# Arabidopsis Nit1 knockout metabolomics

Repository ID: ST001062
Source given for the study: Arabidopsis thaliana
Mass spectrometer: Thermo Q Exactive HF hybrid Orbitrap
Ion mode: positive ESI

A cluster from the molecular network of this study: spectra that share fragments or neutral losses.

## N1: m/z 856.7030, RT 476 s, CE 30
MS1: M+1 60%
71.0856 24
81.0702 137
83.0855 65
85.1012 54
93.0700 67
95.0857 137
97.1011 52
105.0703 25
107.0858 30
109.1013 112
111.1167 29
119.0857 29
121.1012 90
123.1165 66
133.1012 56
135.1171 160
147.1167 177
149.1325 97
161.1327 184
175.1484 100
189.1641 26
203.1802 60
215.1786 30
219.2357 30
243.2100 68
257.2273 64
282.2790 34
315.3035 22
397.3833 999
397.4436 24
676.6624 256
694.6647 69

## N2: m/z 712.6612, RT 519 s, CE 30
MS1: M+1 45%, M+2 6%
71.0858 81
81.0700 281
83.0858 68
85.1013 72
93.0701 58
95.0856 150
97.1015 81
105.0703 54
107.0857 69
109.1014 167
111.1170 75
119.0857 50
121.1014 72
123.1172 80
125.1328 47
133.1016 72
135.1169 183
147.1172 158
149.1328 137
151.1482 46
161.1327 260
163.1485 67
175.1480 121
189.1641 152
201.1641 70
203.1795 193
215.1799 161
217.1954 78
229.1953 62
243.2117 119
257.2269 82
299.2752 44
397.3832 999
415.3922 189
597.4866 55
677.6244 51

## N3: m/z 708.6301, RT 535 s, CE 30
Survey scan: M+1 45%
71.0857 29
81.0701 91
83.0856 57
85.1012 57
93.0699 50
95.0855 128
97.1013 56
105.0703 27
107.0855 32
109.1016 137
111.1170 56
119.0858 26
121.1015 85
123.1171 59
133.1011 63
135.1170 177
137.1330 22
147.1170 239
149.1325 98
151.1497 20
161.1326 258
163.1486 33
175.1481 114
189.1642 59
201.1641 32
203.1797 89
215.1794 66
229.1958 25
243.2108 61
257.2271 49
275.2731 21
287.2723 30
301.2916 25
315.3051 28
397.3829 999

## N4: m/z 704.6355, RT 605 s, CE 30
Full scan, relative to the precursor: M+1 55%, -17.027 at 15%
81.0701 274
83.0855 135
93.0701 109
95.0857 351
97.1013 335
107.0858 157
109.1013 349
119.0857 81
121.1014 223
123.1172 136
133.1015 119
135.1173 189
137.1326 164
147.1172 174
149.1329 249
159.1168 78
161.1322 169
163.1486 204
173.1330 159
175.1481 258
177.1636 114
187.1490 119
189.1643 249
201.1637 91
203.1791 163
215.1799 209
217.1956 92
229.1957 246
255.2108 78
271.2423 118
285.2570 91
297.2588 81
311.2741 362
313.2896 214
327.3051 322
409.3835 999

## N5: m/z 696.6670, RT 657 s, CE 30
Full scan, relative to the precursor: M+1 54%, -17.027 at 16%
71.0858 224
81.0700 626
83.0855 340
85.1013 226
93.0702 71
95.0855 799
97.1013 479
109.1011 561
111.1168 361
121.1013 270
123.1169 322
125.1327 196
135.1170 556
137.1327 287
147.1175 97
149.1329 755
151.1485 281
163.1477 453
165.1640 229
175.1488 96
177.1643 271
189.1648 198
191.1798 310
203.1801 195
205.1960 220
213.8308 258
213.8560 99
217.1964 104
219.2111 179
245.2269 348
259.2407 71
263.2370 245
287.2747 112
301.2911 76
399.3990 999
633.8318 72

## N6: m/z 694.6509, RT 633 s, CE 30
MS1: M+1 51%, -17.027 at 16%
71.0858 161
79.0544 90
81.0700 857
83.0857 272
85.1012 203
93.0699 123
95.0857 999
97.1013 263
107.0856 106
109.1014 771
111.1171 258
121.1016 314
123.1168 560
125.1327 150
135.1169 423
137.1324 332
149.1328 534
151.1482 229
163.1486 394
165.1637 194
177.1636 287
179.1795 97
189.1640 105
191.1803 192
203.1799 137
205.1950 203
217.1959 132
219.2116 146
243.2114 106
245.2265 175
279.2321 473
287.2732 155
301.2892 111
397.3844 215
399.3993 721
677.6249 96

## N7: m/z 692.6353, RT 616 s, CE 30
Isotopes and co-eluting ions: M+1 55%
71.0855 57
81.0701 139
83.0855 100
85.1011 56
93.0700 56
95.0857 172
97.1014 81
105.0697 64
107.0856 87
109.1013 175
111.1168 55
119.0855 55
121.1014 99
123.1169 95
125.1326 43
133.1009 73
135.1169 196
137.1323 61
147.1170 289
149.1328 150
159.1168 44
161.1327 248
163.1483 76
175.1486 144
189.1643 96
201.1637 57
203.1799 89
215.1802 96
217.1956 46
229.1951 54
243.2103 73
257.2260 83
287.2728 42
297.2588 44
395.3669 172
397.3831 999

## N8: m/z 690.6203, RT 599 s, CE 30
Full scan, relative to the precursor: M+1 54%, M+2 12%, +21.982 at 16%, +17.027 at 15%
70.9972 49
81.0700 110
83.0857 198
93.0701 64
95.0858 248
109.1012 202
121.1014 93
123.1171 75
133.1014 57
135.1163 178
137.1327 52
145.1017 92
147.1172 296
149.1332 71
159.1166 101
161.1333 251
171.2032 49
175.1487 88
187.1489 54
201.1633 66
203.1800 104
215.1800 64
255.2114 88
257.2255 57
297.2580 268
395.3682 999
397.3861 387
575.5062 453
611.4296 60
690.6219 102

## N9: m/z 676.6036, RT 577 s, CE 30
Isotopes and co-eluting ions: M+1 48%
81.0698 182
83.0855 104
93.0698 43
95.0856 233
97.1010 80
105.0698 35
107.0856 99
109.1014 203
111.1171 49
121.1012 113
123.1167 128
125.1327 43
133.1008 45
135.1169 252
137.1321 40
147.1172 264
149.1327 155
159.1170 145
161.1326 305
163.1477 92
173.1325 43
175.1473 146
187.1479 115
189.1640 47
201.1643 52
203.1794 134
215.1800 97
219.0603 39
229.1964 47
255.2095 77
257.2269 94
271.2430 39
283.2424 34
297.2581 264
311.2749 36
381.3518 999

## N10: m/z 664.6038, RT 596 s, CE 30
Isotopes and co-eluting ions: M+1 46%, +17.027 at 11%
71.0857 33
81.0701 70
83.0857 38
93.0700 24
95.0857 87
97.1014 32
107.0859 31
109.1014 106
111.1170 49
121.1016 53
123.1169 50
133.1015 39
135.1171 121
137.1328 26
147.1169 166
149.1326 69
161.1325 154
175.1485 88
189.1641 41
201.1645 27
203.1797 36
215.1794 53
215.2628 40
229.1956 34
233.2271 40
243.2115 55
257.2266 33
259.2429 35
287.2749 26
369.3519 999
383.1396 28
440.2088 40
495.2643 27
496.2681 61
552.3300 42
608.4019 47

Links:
N3 - N7: 15.9948 (+O)
N1 - N3: 148.0728 (+C6H12O4)
N2 - N7: 20.0258 (+H4O)
N7 - N9: 16.0318 (+CH4)
N6 - N7: 2.0155 (+H2)
N4 - N7: 12.0001 (+C)
N7 - N10: 28.0315 (+C2H4)
N8 - N9: 14.0168 (+CH2)
N5 - N6: 2.0161 (+H2)

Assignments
N3: Fragments: 397.3829 C29H49+, 161.1326 C12H17+. C47H82NO3+; most likely C47H78O3 as [M+NH4]+. No structure assigned.
N7: C47H82NO2+; most likely C47H78O2 as [M+NH4]+. No structure assigned. Likely class: Steroids and steroid derivatives.
N1: Composition C53H94NO7+; not identified further. Likely class: Steroids and steroid derivatives.
N2: Fragment formulas: 397.3832 C29H49+, 203.1795 C15H23+, 161.1327 C12H17+, 81.0700 C6H9+. C47H86NO3+; most likely C47H82O3 as [M+NH4]+. No structure assigned. Likely class: Steroids and steroid derivatives.
N9: Fragment formulas: 381.3518 C28H45+, 161.1326 C12H17+, 147.1172 C11H15+. C46H78NO2+; most likely C46H74O2 as [M+NH4]+. No structure assigned.
N6: C47H84NO2+; most likely C47H80O2 as [M+NH4]+. No structure assigned.
N4: Main product ions: 409.3835 C30H49+, 311.2741 C23H35+. C48H82NO2+; most likely C48H78O2 as [M+NH4]+. No structure assigned.
N10: Lipid: CE 18:3 (C45H74O2, [M+NH4]+).
N8: Composition C47H80NO2+; not identified further. Likely class: Steroids and steroid derivatives.
N5: C47H86NO2+; most likely C47H82O2 as [M+NH4]+. No structure assigned. Likely class: Steroids and steroid derivatives.
